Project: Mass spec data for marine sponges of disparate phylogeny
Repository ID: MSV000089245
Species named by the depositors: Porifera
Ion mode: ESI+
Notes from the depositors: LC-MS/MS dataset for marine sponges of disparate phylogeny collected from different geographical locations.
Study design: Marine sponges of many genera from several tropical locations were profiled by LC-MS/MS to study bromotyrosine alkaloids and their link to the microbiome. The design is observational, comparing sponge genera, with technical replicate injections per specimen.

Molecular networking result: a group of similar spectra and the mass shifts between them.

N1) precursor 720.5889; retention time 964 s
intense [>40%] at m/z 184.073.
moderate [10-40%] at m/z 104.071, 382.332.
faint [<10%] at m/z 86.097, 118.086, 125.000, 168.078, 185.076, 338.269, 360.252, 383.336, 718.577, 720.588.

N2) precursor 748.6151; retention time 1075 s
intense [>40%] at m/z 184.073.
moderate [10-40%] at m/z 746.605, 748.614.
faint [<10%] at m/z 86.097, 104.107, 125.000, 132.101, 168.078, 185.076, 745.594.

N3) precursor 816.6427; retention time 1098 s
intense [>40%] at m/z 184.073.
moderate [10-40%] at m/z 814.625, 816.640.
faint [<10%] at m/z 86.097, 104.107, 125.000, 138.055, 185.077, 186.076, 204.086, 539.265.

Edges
N3 = N2 +C4H4O (68.028)
N2 = N1 +C2H4 (28.026)

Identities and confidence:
N2: Assigned ions: 184.073 C5H15NO4P+, 104.107 C5H14NO+. Lipid PC O-34:0 (C42H86NO7P, [M+H]+); chains and positions are not fixed. Confidence 0.97.
N3: phosphatidylcholine; PC 38:1; C46H90NO8P; [M+H]+.
N1: Main product ions: 382.332 C23H44NO3+, 338.269 C20H36NO3+, 184.073 C5H15NO4P+, 168.078 C5H15NO3P+, 118.086 C5H12NO2+, 104.071 C4H10NO2+. Level 3: PC O-32:0 | C40H82NO7P | [M+H]+. Sum composition; the individual chains are not resolved.
